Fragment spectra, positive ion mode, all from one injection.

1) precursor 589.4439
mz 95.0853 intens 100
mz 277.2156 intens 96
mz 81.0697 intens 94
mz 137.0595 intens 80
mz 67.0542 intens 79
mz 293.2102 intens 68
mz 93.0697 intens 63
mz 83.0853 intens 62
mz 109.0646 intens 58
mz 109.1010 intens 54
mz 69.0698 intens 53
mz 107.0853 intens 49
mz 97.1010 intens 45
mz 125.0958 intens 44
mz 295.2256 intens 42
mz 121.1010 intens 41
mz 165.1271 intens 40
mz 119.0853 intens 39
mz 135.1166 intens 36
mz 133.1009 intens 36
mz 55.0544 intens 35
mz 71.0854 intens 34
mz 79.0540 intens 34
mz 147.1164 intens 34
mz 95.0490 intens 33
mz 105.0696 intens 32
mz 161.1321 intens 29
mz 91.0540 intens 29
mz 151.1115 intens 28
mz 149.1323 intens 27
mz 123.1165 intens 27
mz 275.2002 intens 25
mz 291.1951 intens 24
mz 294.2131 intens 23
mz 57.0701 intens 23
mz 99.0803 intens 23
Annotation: Composition C36H61O6+; not identified further. RT 513 s.
Peaks: 295.2256 C18H31O3+ | 293.2102 C18H29O3+ | 291.1951 C18H27O3+ | 277.2156 C18H29O2+ | 275.2002 C18H27O2+ | 165.1271 C11H17O+ | 161.1321 C12H17+ | 151.1115 C10H15O+ | 149.1323 C11H17+ | 147.1164 C11H15+ | 137.0595 C8H9O2+ | 135.1166 C10H15+ | 125.0958 C8H13O+ | 123.1165 C9H15+ | 119.0853 C9H11+ | 109.1010 C8H13+ | 109.0646 C7H9O+ | 107.0853 C8H11+ | 105.0696 C8H9+ | 99.0803 C6H11O+ | 97.1010 C7H13+ | 95.0853 C7H11+ | 95.0490 C6H7O+ | 93.0697 C7H9+ | 91.0540 C7H7+ | 83.0853 C6H11+ | 81.0697 C6H9+ | 79.0540 C6H7+ | 71.0854 C5H11+ | 69.0698 C5H9+ | 67.0542 C5H7+ | 57.0701 C4H9+ | 55.0544 C4H7+

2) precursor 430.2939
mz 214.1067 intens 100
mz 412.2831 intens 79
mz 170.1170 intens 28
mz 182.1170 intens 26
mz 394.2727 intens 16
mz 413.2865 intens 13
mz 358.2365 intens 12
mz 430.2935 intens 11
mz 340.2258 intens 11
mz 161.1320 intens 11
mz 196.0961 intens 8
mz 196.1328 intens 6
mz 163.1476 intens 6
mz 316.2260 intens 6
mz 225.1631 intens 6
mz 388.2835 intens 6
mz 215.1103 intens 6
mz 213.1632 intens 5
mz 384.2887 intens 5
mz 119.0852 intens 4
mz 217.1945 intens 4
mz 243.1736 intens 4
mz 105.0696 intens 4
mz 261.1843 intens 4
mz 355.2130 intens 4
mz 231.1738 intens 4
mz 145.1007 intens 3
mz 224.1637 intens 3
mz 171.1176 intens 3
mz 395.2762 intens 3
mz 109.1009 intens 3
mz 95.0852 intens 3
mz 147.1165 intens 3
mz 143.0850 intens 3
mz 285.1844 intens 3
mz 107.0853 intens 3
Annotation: Level 2: C26H39NO4 | [M+H]+ | CCC(C)c1c(O)c(C(=O)C2C3C(C)CC(C)CC3C=CC2C2(C)OC2C)c(O)n1C. RT 520 s.
Peaks: 430.2935 precursor | 412.2831 C26H38NO3+ (loss of H2O) | 394.2727 C26H36NO2+ (loss of 2 H2O) | 388.2835 C24H38NO3+ (loss of C2H2O) | 384.2887 C25H38NO2+ (loss of CH2O2) | 358.2365 C22H32NO3+ (*C1C=CC2CC(C)CC(C)C2C1C(=O)c1c(O)c(C(C)CC)n(C)c1O) | 340.2258 C22H30NO2+ (loss of C4H10O2) | 316.2260 C20H30NO2+ | 285.1844 C19H25O2+ | 261.1843 C17H25O2+ (*C(=O)C1C2C(C)CC(C)CC2C=CC1C1(C)OC1C) | 243.1736 C17H23O+ | 231.1738 C16H23O+ | 225.1631 C17H21+ | 224.1637 C13H22NO2+ | 217.1945 C16H25+ | 214.1067 C10H16NO4+ | 213.1632 C16H21+ | 196.1328 C11H18NO2+ | 196.0961 C10H14NO3+ (*C(=O)c1c(O)c(C(C)CC)n(C)c1O) | 182.1170 C10H16NO2+ | 170.1170 C9H16NO2+ (*c1c(O)c(C(C)CC)n(C)c1O) | 163.1476 C12H19+ | 161.1320 C12H17+ | 147.1165 C11H15+ | 145.1007 C11H13+ | 143.0850 C11H11+ | 119.0852 C9H11+ | 109.1009 C8H13+ | 107.0853 C8H11+ | 105.0696 C8H9+ | 95.0852 C7H11+

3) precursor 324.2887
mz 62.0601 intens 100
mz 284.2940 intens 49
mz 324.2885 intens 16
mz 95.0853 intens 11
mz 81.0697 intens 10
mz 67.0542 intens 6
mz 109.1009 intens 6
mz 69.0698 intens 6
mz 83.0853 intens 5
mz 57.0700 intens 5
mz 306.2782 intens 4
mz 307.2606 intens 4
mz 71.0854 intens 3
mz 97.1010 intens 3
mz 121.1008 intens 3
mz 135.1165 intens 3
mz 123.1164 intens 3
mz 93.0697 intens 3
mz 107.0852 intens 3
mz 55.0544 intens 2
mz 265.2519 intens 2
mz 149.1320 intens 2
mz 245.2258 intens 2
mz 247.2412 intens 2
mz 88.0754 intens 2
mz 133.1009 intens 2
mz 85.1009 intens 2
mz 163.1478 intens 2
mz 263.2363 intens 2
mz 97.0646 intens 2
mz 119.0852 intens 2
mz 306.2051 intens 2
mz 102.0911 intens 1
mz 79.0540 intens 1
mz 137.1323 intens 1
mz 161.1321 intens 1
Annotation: Lipid: NAE 18:2 (C20H37NO2, [M+H]+). Double-bond position and branching are not determined. RT 524 s.
Peaks: 324.2885 precursor | 109.1009 C8H13+ | 95.0853 C7H11+ | 83.0853 C6H11+ | 81.0697 C6H9+ | 69.0698 C5H9+ | 67.0542 C5H7+ | 62.0601 C2H8NO+ | 57.0700 C4H9+

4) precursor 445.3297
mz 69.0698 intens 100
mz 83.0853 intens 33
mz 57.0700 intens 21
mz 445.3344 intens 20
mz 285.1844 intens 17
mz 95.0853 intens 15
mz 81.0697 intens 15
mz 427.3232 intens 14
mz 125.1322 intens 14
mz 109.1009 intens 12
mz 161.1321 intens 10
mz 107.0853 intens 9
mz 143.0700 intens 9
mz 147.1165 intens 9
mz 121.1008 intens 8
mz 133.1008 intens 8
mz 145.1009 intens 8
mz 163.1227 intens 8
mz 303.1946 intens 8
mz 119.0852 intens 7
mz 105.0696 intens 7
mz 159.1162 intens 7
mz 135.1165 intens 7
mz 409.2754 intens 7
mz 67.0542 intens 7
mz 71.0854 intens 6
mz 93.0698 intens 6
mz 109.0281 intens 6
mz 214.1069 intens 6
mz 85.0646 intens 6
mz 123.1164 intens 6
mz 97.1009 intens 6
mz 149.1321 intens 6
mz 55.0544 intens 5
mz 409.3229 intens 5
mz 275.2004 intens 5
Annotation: Composition C28H45O4+; not identified further. RT 515 s.
Possible structures for C28H44O4 [M+H]+ (probability): CC(C)C(C)C=CC(C)C1CCC2C1(C)CCC1C23OOC2(CC(O)CCC12C)C1OC13 0.08 | CC(C)C(C)C=CC(C)C1CCC2C1(C)CCC1C23OOC2(C=C3O)CC(O)CCC12C 0.03 | something else 0.89
Peaks: 445.3344 precursor | 303.1946 C19H27O3+ | 285.1844 C19H25O2+ | 275.2004 C18H27O2+ | 161.1321 C12H17+ | 159.1162 C12H15+ | 149.1321 C11H17+ | 147.1165 C11H15+ | 145.1009 C11H13+ | 143.0700 C7H11O3+ | 135.1165 C10H15+ | 125.1322 C9H17+ | 123.1164 C9H15+ | 119.0852 C9H11+ | 109.1009 C8H13+ | 109.0281 C6H5O2+ | 107.0853 C8H11+ | 105.0696 C8H9+ | 97.1009 C7H13+ | 95.0853 C7H11+ | 93.0698 C7H9+ | 85.0646 C5H9O+ | 83.0853 C6H11+ | 81.0697 C6H9+ | 71.0854 C5H11+ | 69.0698 C5H9+ | 67.0542 C5H7+ | 57.0700 C4H9+ | 55.0544 C4H7+

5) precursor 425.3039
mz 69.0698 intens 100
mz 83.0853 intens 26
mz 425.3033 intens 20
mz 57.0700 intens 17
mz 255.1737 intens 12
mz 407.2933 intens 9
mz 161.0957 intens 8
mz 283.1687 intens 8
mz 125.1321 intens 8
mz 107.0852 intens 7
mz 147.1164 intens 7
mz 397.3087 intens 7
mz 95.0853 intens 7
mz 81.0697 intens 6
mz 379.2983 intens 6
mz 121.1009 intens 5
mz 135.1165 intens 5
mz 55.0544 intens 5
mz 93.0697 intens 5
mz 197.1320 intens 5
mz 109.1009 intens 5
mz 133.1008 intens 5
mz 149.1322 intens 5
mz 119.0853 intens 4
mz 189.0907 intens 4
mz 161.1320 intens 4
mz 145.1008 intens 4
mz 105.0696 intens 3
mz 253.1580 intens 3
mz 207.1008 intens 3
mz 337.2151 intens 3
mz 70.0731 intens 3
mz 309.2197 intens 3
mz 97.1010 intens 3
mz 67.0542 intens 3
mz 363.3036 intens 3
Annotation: Composition C28H41O3+; not identified further. RT 518 s.
Peaks: 425.3033 precursor | 407.2933 C28H39O2+ (loss of H2O) | 397.3087 C27H41O2+ (loss of CO) | 379.2983 C27H39O+ (loss of CH2O2) | 283.1687 C19H23O2+ | 255.1737 C18H23O+ | 197.1320 C15H17+ | 161.0957 C11H13O+ | 149.1322 C11H17+ | 147.1164 C11H15+ | 135.1165 C10H15+ | 125.1321 C9H17+ | 119.0853 C9H11+ | 109.1009 C8H13+ | 107.0852 C8H11+ | 95.0853 C7H11+ | 93.0697 C7H9+ | 83.0853 C6H11+ | 81.0697 C6H9+ | 69.0698 C5H9+ | 57.0700 C4H9+ | 55.0544 C4H7+

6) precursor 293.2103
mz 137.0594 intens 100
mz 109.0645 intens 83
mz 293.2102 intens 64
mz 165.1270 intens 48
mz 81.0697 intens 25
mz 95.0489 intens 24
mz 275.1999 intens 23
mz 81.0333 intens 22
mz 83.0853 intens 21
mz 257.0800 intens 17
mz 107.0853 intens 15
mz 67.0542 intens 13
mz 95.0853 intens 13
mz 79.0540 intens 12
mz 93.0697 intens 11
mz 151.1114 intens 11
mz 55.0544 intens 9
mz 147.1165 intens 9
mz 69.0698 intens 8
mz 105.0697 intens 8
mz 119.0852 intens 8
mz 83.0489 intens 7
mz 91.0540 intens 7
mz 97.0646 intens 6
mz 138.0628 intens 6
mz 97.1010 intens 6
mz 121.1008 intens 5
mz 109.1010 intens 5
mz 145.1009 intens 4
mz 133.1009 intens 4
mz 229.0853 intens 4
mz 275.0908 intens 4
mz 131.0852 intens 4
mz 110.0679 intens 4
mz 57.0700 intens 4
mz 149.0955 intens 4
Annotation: Composition C18H29O3+; not identified further. RT 522 s.
Peaks: 293.2102 precursor | 275.1999 C18H27O2+ (loss of H2O) | 165.1270 C11H17O+ | 151.1114 C10H15O+ | 147.1165 C11H15+ | 145.1009 C11H13+ | 137.0594 C8H9O2+ | 119.0852 C9H11+ | 109.1010 C8H13+ | 109.0645 C7H9O+ | 107.0853 C8H11+ | 105.0697 C8H9+ | 97.1010 C7H13+ | 97.0646 C6H9O+ | 95.0853 C7H11+ | 95.0489 C6H7O+ | 93.0697 C7H9+ | 91.0540 C7H7+ | 83.0853 C6H11+ | 83.0489 C5H7O+ | 81.0697 C6H9+ | 81.0333 C5H5O+ | 79.0540 C6H7+ | 69.0698 C5H9+ | 67.0542 C5H7+ | 55.0544 C4H7+

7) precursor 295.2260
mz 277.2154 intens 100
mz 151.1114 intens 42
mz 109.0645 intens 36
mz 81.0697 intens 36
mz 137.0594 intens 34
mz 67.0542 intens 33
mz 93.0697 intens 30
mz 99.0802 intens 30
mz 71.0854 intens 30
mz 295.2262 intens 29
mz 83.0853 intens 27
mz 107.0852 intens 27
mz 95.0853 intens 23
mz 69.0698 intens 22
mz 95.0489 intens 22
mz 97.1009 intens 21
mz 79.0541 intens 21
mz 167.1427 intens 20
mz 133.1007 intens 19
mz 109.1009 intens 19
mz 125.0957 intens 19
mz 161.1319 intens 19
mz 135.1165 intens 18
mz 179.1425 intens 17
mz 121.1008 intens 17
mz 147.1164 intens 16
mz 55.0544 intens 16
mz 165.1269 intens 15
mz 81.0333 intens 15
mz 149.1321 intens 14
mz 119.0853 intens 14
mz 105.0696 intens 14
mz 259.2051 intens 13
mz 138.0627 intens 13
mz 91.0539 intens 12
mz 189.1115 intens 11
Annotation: Composition C18H31O3+; not identified further. RT 521 s.
Peaks: 295.2262 precursor | 277.2154 C18H29O2+ (loss of H2O) | 259.2051 C18H27O+ (loss of 2 H2O) | 179.1425 C12H19O+ | 167.1427 C11H19O+ | 165.1269 C11H17O+ | 161.1319 C12H17+ | 151.1114 C10H15O+ | 149.1321 C11H17+ | 147.1164 C11H15+ | 137.0594 C8H9O2+ | 135.1165 C10H15+ | 125.0957 C8H13O+ | 119.0853 C9H11+ | 109.1009 C8H13+ | 109.0645 C7H9O+ | 107.0852 C8H11+ | 105.0696 C8H9+ | 99.0802 C6H11O+ | 97.1009 C7H13+ | 95.0853 C7H11+ | 95.0489 C6H7O+ | 93.0697 C7H9+ | 91.0539 C7H7+ | 83.0853 C6H11+ | 81.0697 C6H9+ | 81.0333 C5H5O+ | 79.0541 C6H7+ | 71.0854 C5H11+ | 69.0698 C5H9+ | 67.0542 C5H7+ | 55.0544 C4H7+

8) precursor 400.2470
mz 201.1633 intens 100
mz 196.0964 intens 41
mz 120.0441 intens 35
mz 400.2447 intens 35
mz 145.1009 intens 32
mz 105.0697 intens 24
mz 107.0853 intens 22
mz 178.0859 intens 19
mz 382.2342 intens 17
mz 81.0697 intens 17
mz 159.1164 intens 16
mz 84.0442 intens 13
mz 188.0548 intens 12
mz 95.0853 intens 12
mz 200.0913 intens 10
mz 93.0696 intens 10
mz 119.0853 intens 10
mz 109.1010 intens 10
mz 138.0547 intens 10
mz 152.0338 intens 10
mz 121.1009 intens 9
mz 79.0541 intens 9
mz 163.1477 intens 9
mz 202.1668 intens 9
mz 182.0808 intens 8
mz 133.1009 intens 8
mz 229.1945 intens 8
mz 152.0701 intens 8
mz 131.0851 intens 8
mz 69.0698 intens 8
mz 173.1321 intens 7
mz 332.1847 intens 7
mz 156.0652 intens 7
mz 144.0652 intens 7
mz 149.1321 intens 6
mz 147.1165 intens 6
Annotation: Tentative: Altersetin (C24H33NO4, [M+H]+), CC=CC=CC1C=CC2CC(C)CCC2C1(C)C(O)=C1C(=O)C(C(C)O)N=C1O, or a close isomer. The spectrum does not separate it from CC=CC=CC1C=CC2CC(C)CCC2C1(C)C(=O)c1c(O)[nH]c(C(C)O)c1O. Belongs to Organoheterocyclic compounds / Pyrrolines. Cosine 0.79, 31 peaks. RT 520 s.
Peaks: 400.2447 precursor | 332.1847 C19H26NO4+ (loss of C5H8) | 201.1633 C15H21+ | 196.0964 C10H14NO3+ | 182.0808 C9H12NO3+ | 178.0859 C10H12NO2+ | 173.1321 C13H17+ | 163.1477 C12H19+ | 159.1164 C12H15+ | 156.0652 C7H10NO3+ | 152.0701 C8H10NO2+ | 152.0338 C7H6NO3+ | 147.1165 C11H15+ | 145.1009 C11H13+ | 131.0851 C10H11+ | 119.0853 C9H11+ | 109.1010 C8H13+ | 107.0853 C8H11+ | 105.0697 C8H9+ | 95.0853 C7H11+ | 93.0696 C7H9+ | 84.0442 C4H6NO+ | 81.0697 C6H9+ | 79.0541 C6H7+

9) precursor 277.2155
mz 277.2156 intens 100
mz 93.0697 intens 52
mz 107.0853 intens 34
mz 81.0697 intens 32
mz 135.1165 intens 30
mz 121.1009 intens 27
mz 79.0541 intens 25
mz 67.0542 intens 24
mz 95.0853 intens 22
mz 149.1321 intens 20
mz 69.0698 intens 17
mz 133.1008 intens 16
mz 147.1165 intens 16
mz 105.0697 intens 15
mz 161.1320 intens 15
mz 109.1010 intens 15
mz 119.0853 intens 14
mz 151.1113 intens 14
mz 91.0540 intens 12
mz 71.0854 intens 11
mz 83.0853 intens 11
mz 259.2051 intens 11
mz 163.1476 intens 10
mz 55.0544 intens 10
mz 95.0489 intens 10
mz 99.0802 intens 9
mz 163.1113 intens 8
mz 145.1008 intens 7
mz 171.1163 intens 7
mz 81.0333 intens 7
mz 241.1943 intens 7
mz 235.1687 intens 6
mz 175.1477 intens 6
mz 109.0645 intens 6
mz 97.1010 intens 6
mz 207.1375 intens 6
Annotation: Composition C18H29O2+; not identified further. RT 519 s.
Peaks: 277.2156 precursor | 259.2051 C18H27O+ (loss of H2O) | 241.1943 C18H25+ (loss of 2 H2O) | 235.1687 C15H23O2+ (loss of C3H6) | 207.1375 C13H19O2+ (loss of C5H10) | 175.1477 C13H19+ | 163.1476 C12H19+ | 163.1113 C11H15O+ | 161.1320 C12H17+ | 151.1113 C10H15O+ | 149.1321 C11H17+ | 147.1165 C11H15+ | 145.1008 C11H13+ | 135.1165 C10H15+ | 119.0853 C9H11+ | 109.1010 C8H13+ | 109.0645 C7H9O+ | 107.0853 C8H11+ | 105.0697 C8H9+ | 99.0802 C6H11O+ | 97.1010 C7H13+ | 95.0853 C7H11+ | 95.0489 C6H7O+ | 93.0697 C7H9+ | 91.0540 C7H7+ | 83.0853 C6H11+ | 81.0697 C6H9+ | 81.0333 C5H5O+ | 79.0541 C6H7+ | 71.0854 C5H11+ | 69.0698 C5H9+ | 67.0542 C5H7+ | 55.0544 C4H7+

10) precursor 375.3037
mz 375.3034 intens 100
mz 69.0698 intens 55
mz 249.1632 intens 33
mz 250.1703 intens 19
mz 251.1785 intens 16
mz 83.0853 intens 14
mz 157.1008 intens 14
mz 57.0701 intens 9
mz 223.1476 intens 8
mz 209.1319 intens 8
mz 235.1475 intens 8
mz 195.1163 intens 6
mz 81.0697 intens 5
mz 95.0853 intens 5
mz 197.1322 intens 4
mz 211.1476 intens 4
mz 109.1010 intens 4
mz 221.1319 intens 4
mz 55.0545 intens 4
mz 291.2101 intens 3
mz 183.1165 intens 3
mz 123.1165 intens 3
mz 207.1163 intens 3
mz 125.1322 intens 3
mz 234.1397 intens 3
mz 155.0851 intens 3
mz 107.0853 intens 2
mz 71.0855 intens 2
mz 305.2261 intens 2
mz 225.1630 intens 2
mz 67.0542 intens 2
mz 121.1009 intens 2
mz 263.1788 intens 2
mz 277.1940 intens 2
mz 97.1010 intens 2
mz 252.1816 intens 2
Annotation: Composition C28H39+; not identified further. RT 519 s.
Peaks: 375.3034 precursor | 291.2101 C22H27+ (loss of C6H12) | 251.1785 C19H23+ | 250.1703 C19H22+• | 249.1632 C19H21+ | 235.1475 C18H19+ | 223.1476 C17H19+ | 221.1319 C17H17+ | 211.1476 C16H19+ | 209.1319 C16H17+ | 207.1163 C16H15+ | 197.1322 C15H17+ | 195.1163 C15H15+ | 183.1165 C14H15+ | 157.1008 C12H13+ | 155.0851 C12H11+ | 125.1322 C9H17+ | 123.1165 C9H15+ | 109.1010 C8H13+ | 107.0853 C8H11+ | 95.0853 C7H11+ | 83.0853 C6H11+ | 81.0697 C6H9+ | 69.0698 C5H9+ | 57.0701 C4H9+ | 55.0545 C4H7+

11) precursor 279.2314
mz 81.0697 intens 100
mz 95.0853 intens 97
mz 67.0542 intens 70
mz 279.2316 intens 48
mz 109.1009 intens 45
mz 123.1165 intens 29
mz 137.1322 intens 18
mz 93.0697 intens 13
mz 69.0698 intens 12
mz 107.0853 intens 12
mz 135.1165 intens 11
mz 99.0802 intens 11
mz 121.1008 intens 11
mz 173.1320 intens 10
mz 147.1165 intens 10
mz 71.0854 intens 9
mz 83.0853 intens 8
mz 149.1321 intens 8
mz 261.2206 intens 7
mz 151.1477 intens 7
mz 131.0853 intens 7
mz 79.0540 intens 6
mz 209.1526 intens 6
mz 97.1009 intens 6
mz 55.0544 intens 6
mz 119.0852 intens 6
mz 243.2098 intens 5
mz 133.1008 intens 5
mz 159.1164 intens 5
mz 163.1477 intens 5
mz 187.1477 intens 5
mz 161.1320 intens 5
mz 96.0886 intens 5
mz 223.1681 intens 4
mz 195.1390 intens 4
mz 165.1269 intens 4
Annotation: Composition C18H31O2+; not identified further. Class: Fatty Acyls. RT 512 s.
Peaks: 279.2316 precursor | 261.2206 C18H29O+ (loss of H2O) | 243.2098 C18H27+ (loss of 2 H2O) | 223.1681 C14H23O2+ (loss of C4H8) | 209.1526 C13H21O2+ (loss of C5H10) | 165.1269 C11H17O+ | 163.1477 C12H19+ | 161.1320 C12H17+ | 151.1477 C11H19+ | 149.1321 C11H17+ | 147.1165 C11H15+ | 137.1322 C10H17+ | 135.1165 C10H15+ | 131.0853 C10H11+ | 123.1165 C9H15+ | 119.0852 C9H11+ | 109.1009 C8H13+ | 107.0853 C8H11+ | 99.0802 C6H11O+ | 97.1009 C7H13+ | 95.0853 C7H11+ | 93.0697 C7H9+ | 83.0853 C6H11+ | 81.0697 C6H9+ | 79.0540 C6H7+ | 71.0854 C5H11+ | 69.0698 C5H9+ | 67.0542 C5H7+ | 55.0544 C4H7+

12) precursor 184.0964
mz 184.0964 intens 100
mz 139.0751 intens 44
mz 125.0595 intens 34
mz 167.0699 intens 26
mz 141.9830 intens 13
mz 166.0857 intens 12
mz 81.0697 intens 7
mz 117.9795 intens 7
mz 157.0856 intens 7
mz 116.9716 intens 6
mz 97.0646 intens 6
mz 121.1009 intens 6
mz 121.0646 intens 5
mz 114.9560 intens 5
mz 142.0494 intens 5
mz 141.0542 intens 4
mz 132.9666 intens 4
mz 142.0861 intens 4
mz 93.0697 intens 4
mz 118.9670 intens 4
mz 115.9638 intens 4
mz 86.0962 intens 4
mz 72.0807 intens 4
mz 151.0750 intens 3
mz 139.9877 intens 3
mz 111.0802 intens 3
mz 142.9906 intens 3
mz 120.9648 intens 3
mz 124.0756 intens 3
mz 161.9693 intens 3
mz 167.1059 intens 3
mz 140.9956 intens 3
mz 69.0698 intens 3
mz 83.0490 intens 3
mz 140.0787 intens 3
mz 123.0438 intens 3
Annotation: Composition C9H14NO3+; not identified further. RT 518 s.
Peaks: 184.0964 precursor | 167.0699 C9H11O3+ (loss of NH3) | 166.0857 C9H12NO2+ (loss of H2O) | 157.0856 C8H13O3+ (loss of HCN) | 142.0861 C7H12NO2+ (loss of C2H2O) | 142.0494 C6H8NO3+ (loss of C3H6) | 141.0542 C7H9O3+ (loss of C2H5N) | 139.0751 C8H11O2+ (loss of CH3NO) | 125.0595 C7H9O2+ (loss of C2H5NO) | 124.0756 C7H10NO+ (loss of C2H4O2) | 123.0438 C7H7O2+ (loss of C2H7NO) | 121.0646 C8H9O+ (loss of CH5NO2) | 111.0802 C7H11O+ (loss of C2H3NO2) | 97.0646 C6H9O+ (loss of C3H5NO2) | 93.0697 C7H9+ (loss of C2H5NO3) | 86.0962 C5H12N+ (loss of C4H2O3) | 83.0490 C5H7O+ | 81.0697 C6H9+ | 72.0807 C4H10N+ | 69.0698 C5H9+

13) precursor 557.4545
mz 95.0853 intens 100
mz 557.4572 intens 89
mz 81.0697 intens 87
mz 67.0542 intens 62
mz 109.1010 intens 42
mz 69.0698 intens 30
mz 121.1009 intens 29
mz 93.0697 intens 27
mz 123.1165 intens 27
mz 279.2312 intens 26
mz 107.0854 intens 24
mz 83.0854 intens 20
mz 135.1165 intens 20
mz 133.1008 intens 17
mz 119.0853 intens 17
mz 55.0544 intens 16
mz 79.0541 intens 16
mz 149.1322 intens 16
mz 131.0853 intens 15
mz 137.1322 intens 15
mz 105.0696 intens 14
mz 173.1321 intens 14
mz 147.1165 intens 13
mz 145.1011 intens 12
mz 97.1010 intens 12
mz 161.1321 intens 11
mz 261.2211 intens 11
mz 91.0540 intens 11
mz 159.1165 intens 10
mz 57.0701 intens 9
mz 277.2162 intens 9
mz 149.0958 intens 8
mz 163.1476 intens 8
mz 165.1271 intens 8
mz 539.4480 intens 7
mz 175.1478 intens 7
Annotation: Composition C36H61O4+; not identified further. Class: Fatty Acyls. RT 520 s.
Peaks: 557.4572 precursor | 279.2312 C18H31O2+ | 277.2162 C18H29O2+ | 261.2211 C18H29O+ | 175.1478 C13H19+ | 173.1321 C13H17+ | 165.1271 C11H17O+ | 163.1476 C12H19+ | 161.1321 C12H17+ | 159.1165 C12H15+ | 149.1322 C11H17+ | 149.0958 C10H13O+ | 147.1165 C11H15+ | 145.1011 C11H13+ | 137.1322 C10H17+ | 135.1165 C10H15+ | 131.0853 C10H11+ | 123.1165 C9H15+ | 119.0853 C9H11+ | 109.1010 C8H13+ | 107.0854 C8H11+ | 105.0696 C8H9+ | 97.1010 C7H13+ | 95.0853 C7H11+ | 93.0697 C7H9+ | 91.0540 C7H7+ | 83.0854 C6H11+ | 81.0697 C6H9+ | 79.0541 C6H7+ | 69.0698 C5H9+ | 67.0542 C5H7+ | 57.0701 C4H9+ | 55.0544 C4H7+

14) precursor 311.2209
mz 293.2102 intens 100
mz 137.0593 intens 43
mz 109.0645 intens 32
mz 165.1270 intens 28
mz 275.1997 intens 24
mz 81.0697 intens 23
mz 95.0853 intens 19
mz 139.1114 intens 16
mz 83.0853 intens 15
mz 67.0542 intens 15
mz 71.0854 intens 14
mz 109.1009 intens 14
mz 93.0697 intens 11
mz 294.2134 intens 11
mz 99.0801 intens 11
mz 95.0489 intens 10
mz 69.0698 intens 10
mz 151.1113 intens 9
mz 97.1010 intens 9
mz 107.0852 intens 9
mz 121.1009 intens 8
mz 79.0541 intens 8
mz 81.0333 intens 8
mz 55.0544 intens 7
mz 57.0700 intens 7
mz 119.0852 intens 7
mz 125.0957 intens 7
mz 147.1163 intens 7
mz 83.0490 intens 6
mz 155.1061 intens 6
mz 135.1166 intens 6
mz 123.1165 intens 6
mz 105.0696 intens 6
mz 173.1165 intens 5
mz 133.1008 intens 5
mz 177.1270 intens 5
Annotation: Composition C18H31O4+; not identified further. RT 515 s.
Peaks: 293.2102 C18H29O3+ (loss of H2O) | 275.1997 C18H27O2+ (loss of 2 H2O) | 177.1270 C12H17O+ | 173.1165 C9H17O3+ | 165.1270 C11H17O+ | 155.1061 C9H15O2+ | 151.1113 C10H15O+ | 147.1163 C11H15+ | 139.1114 C9H15O+ | 137.0593 C8H9O2+ | 135.1166 C10H15+ | 125.0957 C8H13O+ | 123.1165 C9H15+ | 119.0852 C9H11+ | 109.1009 C8H13+ | 109.0645 C7H9O+ | 107.0852 C8H11+ | 105.0696 C8H9+ | 99.0801 C6H11O+ | 97.1010 C7H13+ | 95.0853 C7H11+ | 95.0489 C6H7O+ | 93.0697 C7H9+ | 83.0853 C6H11+ | 83.0490 C5H7O+ | 81.0697 C6H9+ | 81.0333 C5H5O+ | 79.0541 C6H7+ | 71.0854 C5H11+ | 69.0698 C5H9+ | 67.0542 C5H7+ | 57.0700 C4H9+ | 55.0544 C4H7+

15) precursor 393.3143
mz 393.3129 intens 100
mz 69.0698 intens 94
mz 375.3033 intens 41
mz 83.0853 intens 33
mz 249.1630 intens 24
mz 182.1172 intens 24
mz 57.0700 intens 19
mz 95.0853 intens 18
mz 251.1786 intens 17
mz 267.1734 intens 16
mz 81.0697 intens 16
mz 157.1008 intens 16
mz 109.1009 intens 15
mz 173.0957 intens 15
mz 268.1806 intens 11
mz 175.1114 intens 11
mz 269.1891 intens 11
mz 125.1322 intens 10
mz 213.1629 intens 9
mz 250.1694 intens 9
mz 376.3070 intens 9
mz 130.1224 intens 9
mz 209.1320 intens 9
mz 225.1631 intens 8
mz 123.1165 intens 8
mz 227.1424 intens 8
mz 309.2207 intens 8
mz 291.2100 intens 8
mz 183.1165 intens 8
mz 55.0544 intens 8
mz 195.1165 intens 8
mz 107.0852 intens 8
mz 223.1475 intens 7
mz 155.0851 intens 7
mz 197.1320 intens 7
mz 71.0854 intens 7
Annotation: Composition C28H41O+; not identified further. Class: Steroids and steroid derivatives. RT 522 s.
Peaks: 393.3129 precursor | 375.3033 C28H39+ (loss of H2O) | 309.2207 C22H29O+ (loss of C6H12) | 291.2100 C22H27+ | 269.1891 C19H25O+ | 268.1806 C19H24O+• | 267.1734 C19H23O+ | 251.1786 C19H23+ | 249.1630 C19H21+ | 227.1424 C16H19O+ | 225.1631 C17H21+ | 223.1475 C17H19+ | 213.1629 C16H21+ | 209.1320 C16H17+ | 197.1320 C15H17+ | 195.1165 C15H15+ | 183.1165 C14H15+ | 175.1114 C12H15O+ | 173.0957 C12H13O+ | 157.1008 C12H13+ | 155.0851 C12H11+ | 125.1322 C9H17+ | 123.1165 C9H15+ | 109.1009 C8H13+ | 107.0852 C8H11+ | 95.0853 C7H11+ | 83.0853 C6H11+ | 81.0697 C6H9+ | 71.0854 C5H11+ | 69.0698 C5H9+ | 57.0700 C4H9+ | 55.0544 C4H7+

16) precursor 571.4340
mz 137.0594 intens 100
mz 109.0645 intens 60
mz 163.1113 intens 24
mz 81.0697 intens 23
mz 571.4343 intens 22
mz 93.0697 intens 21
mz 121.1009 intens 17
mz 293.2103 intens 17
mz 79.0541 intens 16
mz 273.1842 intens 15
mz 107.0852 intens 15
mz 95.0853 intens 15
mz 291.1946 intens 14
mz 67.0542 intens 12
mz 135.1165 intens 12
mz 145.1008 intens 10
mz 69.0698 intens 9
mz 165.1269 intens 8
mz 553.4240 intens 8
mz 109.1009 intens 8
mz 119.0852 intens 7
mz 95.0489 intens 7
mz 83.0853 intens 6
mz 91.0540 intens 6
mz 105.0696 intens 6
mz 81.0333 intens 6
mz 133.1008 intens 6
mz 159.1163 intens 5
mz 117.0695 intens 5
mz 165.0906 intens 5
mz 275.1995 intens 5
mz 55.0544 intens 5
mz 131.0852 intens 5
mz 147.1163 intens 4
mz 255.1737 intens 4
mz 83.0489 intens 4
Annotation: Composition C36H59O5+; not identified further. RT 521 s.
Peaks: 571.4343 precursor | 553.4240 C36H57O4+ (loss of H2O) | 293.2103 C18H29O3+ | 291.1946 C18H27O3+ | 275.1995 C18H27O2+ | 273.1842 C18H25O2+ | 255.1737 C18H23O+ | 165.1269 C11H17O+ | 165.0906 C10H13O2+ | 163.1113 C11H15O+ | 159.1163 C12H15+ | 147.1163 C11H15+ | 145.1008 C11H13+ | 137.0594 C8H9O2+ | 135.1165 C10H15+ | 131.0852 C10H11+ | 119.0852 C9H11+ | 117.0695 C9H9+ | 109.1009 C8H13+ | 109.0645 C7H9O+ | 107.0852 C8H11+ | 105.0696 C8H9+ | 95.0853 C7H11+ | 95.0489 C6H7O+ | 93.0697 C7H9+ | 91.0540 C7H7+ | 83.0853 C6H11+ | 81.0697 C6H9+ | 81.0333 C5H5O+ | 79.0541 C6H7+ | 69.0698 C5H9+ | 67.0542 C5H7+ | 55.0544 C4H7+

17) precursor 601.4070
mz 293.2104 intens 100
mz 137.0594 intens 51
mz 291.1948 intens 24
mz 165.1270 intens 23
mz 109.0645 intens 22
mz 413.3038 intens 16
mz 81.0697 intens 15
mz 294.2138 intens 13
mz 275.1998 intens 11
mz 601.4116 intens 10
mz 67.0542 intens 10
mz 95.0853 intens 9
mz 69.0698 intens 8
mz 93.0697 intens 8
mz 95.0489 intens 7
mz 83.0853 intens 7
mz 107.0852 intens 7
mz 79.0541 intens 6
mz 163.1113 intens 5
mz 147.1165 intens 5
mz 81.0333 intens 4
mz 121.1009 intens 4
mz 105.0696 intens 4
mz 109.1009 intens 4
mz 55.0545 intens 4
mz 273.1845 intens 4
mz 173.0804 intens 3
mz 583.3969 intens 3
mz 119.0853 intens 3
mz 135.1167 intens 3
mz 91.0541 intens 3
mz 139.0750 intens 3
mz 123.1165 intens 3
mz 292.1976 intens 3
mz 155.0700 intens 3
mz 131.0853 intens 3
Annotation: Ion formula probably C36H57O7+. RT 514 s.
Peaks: 601.4116 precursor | 413.3038 C27H41O3+ | 293.2104 C18H29O3+ | 291.1948 C18H27O3+ | 275.1998 C18H27O2+ | 165.1270 C11H17O+ | 163.1113 C11H15O+ | 147.1165 C11H15+ | 137.0594 C8H9O2+ | 109.1009 C8H13+ | 109.0645 C7H9O+ | 107.0852 C8H11+ | 105.0696 C8H9+ | 95.0853 C7H11+ | 95.0489 C6H7O+ | 93.0697 C7H9+ | 83.0853 C6H11+ | 81.0697 C6H9+ | 81.0333 C5H5O+ | 79.0541 C6H7+ | 69.0698 C5H9+ | 67.0542 C5H7+ | 55.0545 C4H7+

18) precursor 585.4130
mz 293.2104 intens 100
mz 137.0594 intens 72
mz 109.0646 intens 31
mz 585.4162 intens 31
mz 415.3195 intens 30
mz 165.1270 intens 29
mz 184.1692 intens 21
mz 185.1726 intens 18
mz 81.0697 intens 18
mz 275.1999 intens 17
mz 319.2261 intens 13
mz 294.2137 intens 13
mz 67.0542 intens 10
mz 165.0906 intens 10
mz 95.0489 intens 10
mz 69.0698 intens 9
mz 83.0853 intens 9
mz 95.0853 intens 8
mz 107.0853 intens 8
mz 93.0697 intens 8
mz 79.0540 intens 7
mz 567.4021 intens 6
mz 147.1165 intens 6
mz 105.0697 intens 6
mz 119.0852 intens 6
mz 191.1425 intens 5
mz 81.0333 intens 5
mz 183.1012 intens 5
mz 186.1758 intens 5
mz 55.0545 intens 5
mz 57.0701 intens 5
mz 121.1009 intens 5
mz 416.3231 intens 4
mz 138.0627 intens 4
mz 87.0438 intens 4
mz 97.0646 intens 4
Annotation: Composition C36H57O6+; not identified further. RT 520 s.
Peaks: 585.4162 precursor | 567.4021 C36H55O5+ (loss of H2O) | 415.3195 C27H43O3+ | 319.2261 C20H31O3+ | 293.2104 C18H29O3+ | 275.1999 C18H27O2+ | 191.1425 C13H19O+ | 183.1012 C10H15O3+ | 165.1270 C11H17O+ | 165.0906 C10H13O2+ | 147.1165 C11H15+ | 137.0594 C8H9O2+ | 119.0852 C9H11+ | 109.0646 C7H9O+ | 107.0853 C8H11+ | 105.0697 C8H9+ | 97.0646 C6H9O+ | 95.0853 C7H11+ | 95.0489 C6H7O+ | 93.0697 C7H9+ | 87.0438 C4H7O2+ | 83.0853 C6H11+ | 81.0697 C6H9+ | 81.0333 C5H5O+ | 79.0540 C6H7+ | 69.0698 C5H9+ | 67.0542 C5H7+ | 57.0701 C4H9+ | 55.0545 C4H7+

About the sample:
Organism or sample type: Alternaria
Mass spectrometer: Q Exactive
Preparation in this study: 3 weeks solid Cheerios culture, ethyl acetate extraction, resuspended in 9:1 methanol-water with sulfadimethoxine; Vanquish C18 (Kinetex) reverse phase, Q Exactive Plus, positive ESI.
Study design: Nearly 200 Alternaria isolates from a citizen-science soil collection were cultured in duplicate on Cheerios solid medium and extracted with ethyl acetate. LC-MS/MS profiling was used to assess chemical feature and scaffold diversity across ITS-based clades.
Run details: extract: ethyl acetate; material: fungal culture extract; time: 3 weeks; method: C18 reverse phase, positive ESI, Q Exactive
Dataset: Chemical and Genetic Fungal Diversity
Keywords: LCMS, ALTERNARIA
Repository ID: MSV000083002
